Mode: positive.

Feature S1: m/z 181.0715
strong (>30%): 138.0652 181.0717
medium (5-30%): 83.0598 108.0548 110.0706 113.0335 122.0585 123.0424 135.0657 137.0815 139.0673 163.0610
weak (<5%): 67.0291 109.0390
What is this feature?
Putatively Theobromine (C7H8N4O2, [M+H]+): c1(=O)[nH]c(=O)c2c(ncn2C)n1C. Belongs to Organoheterocyclic compounds / Imidazopyrimidines. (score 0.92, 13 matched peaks). Retention 40 s.
Peaks:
  m/z 67.0291 C3H3N2+
  m/z 83.0598 C4H7N2+ (loss of C3H2N2O2)
  m/z 108.0548 C5H6N3+ (loss of C2H3NO2)
  m/z 109.0390 C5H5N2O+ (loss of C2H4N2O)
  m/z 110.0706 C5H8N3+ (loss of C2HNO2)
  m/z 113.0335 C4H5N2O2+ (loss of C3H4N2)
  m/z 135.0657 C6H7N4+ (loss of CH2O2)
  m/z 137.0815 C6H9N4+ (loss of CO2)
  m/z 138.0652 C6H8N3O+ (loss of HNCO)
  m/z 163.0610 C7H7N4O+ (loss of H2O)
  m/z 181.0717 C7H9N4O2+ (precursor)

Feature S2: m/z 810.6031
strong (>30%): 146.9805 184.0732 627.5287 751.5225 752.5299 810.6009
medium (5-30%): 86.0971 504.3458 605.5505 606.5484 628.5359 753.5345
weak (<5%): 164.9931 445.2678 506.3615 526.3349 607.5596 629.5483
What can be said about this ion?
The ion is C44H86NNaO8P+. Class: Glycerophospholipids. (p = 0.95). Retention 495 s.
Peaks:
  m/z 86.0971 C5H12N+
  m/z 146.9805 C2H5NaO4P+
  m/z 506.3615 C26H53NO6P+
  m/z 751.5225 C41H77NaO8P+ (loss of C3H9N)
  m/z 810.6009 C44H86NNaO8P+ (precursor)

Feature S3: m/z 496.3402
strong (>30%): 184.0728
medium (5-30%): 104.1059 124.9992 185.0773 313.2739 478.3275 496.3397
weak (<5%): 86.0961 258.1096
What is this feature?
LPC 16:0, C24H50NO7P, [M+H]+; lysophosphatidylcholine by its class-specific fragments. Retention 422 s.
Peaks:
  m/z 86.0961 C5H12N+
  m/z 104.1059 C5H14NO+
  m/z 124.9992 C2H6O4P+
  m/z 184.0728 C5H15NO4P+
  m/z 313.2739 C19H37O3+
  m/z 478.3275 C24H49NO6P+ (loss of H2O)
  m/z 496.3397 C24H51NO7P+ (precursor)

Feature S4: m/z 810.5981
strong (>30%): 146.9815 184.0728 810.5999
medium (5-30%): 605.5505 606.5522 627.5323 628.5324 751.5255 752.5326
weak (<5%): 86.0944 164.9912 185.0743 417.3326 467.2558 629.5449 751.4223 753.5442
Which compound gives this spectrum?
The ion is C44H86NNaO8P+. Class: Glycerophospholipids. (p = 0.95). Retention 791 s.
Peaks:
  m/z 146.9815 C2H5NaO4P+
  m/z 751.5255 C41H77NaO8P+ (loss of C3H9N)
  m/z 810.5999 C44H86NNaO8P+ (precursor)

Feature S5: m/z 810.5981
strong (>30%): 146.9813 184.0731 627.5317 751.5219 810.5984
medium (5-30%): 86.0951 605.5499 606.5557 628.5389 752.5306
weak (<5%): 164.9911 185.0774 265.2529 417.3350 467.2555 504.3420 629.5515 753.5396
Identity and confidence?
The ion is C44H86NNaO8P+. Class: Glycerophospholipids. (p = 0.95). Retention 621 s.
Peaks:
  m/z 86.0951 C5H12N+
  m/z 146.9813 C2H5NaO4P+
  m/z 164.9911 C2H7NaO5P+
  m/z 629.5515 C41H73O4+
  m/z 751.5219 C41H77NaO8P+ (loss of C3H9N)
  m/z 753.5396 C41H79NaO8P+ (loss of C3H7N)
  m/z 810.5984 C44H86NNaO8P+ (precursor)

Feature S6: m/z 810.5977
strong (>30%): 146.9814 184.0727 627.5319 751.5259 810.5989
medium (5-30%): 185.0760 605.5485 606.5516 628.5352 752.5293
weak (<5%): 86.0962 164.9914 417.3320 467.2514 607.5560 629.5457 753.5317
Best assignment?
The ion is C44H86NNaO8P+. Class: Glycerophospholipids. (p = 0.95). Retention 620 s.
Peaks:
  m/z 86.0962 C5H12N+
  m/z 146.9814 C2H5NaO4P+
  m/z 751.5259 C41H77NaO8P+ (loss of C3H9N)
  m/z 810.5989 C44H86NNaO8P+ (precursor)

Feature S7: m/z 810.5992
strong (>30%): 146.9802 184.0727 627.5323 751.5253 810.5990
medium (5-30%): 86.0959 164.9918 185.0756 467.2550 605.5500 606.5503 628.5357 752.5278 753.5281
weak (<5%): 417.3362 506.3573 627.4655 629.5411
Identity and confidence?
The ion is C44H86NNaO8P+. Class: Glycerophospholipids. (p = 0.95). Retention 589 s.
Peaks:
  m/z 86.0959 C5H12N+
  m/z 146.9802 C2H5NaO4P+
  m/z 164.9918 C2H7NaO5P+
  m/z 417.3362 C27H45O3+
  m/z 751.5253 C41H77NaO8P+ (loss of C3H9N)
  m/z 810.5990 C44H86NNaO8P+ (precursor)

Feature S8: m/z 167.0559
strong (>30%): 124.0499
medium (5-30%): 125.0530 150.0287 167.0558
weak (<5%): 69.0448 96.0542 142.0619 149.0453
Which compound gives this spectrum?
C6H7N4O2+; most likely C6H6N4O2 as [M+H]+. No structure assigned. (p = 1.00). Retention 25 s.
Possible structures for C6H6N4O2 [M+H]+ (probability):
  7-methylxanthine, Cn1cnc2nc(O)nc(O)c21 (12%)
  Cn1c(O)nc(O)c2ncnc1-2 (in silico) (5%)
  something else (83%)
Peaks:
  m/z 96.0542 C4H6N3+ (loss of C2HNO2)
  m/z 124.0499 C5H6N3O+ (loss of HNCO)
  m/z 149.0453 C6H5N4O+ (loss of H2O)
  m/z 150.0287 C6H4N3O2+ (loss of NH3)
  m/z 167.0558 C6H7N4O2+ (precursor)

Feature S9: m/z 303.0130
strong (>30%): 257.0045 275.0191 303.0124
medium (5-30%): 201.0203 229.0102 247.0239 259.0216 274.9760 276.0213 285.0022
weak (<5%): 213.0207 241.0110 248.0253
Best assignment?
[M+H]+, C14H6O8, O=c1oc2c(O)c(O)cc3c(=O)oc4c(O)c(O)cc1c4c23, Ellagic acid [level 2]. Class: Phenylpropanoids and polyketides > Tannins. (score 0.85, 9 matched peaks). Retention 227 s.
Peaks:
  m/z 247.0239 C12H7O6+ (loss of C2O2)
  m/z 259.0216 C13H7O6+ (loss of CO2)
  m/z 275.0191 C13H7O7+ (loss of CO)
  m/z 303.0124 C14H7O8+ (precursor)

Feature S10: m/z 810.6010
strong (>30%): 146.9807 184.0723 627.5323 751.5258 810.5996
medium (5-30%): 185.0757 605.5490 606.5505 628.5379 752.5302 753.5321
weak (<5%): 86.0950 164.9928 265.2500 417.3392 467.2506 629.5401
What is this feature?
The ion is C44H86NNaO8P+. Class: Glycerophospholipids. (p = 0.95). Retention 590 s.
Peaks:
  m/z 86.0950 C5H12N+
  m/z 146.9807 C2H5NaO4P+
  m/z 751.5258 C41H77NaO8P+ (loss of C3H9N)
  m/z 810.5996 C44H86NNaO8P+ (precursor)

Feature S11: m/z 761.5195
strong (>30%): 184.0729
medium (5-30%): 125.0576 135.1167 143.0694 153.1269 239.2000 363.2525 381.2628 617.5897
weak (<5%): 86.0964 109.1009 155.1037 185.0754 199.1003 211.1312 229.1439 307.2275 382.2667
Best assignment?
Unassigned. Retention 616 s.

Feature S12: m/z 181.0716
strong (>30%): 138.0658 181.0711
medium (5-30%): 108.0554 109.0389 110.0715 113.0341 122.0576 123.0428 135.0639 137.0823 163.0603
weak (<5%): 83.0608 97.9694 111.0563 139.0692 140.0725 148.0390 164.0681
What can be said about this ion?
[M+H]+, C7H8N4O2, Cn1cnc2c1c(=O)[nH]c(=O)n2C, Theobromine [level 2]. Class: Organoheterocyclic compounds > Imidazopyrimidines. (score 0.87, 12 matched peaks). Retention 38 s.
Peaks:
  m/z 83.0608 C4H7N2+ (loss of C3H2N2O2)
  m/z 108.0554 C5H6N3+ (loss of C2H3NO2)
  m/z 110.0715 C5H8N3+ (loss of C2HNO2)
  m/z 113.0341 C4H5N2O2+ (loss of C3H4N2)
  m/z 137.0823 C6H9N4+ (loss of CO2)
  m/z 138.0658 C6H8N3O+ (loss of HNCO)
  m/z 163.0603 C7H7N4O+ (loss of H2O)
  m/z 181.0711 C7H9N4O2+ (precursor)

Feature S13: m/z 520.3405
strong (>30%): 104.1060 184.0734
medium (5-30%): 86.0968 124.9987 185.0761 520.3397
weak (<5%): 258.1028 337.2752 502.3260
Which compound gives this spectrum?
Lipid: LPC 18:2 (C26H50NO7P, [M+H]+). The chain is known only by its carbons and double bonds. Retention 410 s.
Peaks:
  m/z 86.0968 C5H12N+
  m/z 104.1060 C5H14NO+
  m/z 124.9987 C2H6O4P+
  m/z 502.3260 C26H49NO6P+ (loss of H2O)
  m/z 520.3397 C26H51NO7P+ (precursor)

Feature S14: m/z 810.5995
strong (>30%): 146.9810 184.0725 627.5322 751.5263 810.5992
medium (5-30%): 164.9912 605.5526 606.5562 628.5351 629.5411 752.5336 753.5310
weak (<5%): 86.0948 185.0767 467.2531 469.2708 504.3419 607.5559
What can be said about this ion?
The ion is C44H86NNaO8P+. Class: Glycerophospholipids. (p = 0.95). Retention 556 s.
Peaks:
  m/z 86.0948 C5H12N+
  m/z 146.9810 C2H5NaO4P+
  m/z 164.9912 C2H7NaO5P+
  m/z 467.2531 C23H41NaO6P+
  m/z 751.5263 C41H77NaO8P+ (loss of C3H9N)
  m/z 810.5992 C44H86NNaO8P+ (precursor)

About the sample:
Source given for the study: food metagenome
Acquired on: maXis
Sample: extract: ethanol-water; material: food; method: C18 reverse phase, positive ESI, maXis Impact HD
Dataset: GFOP - Food - Plate1-26;28
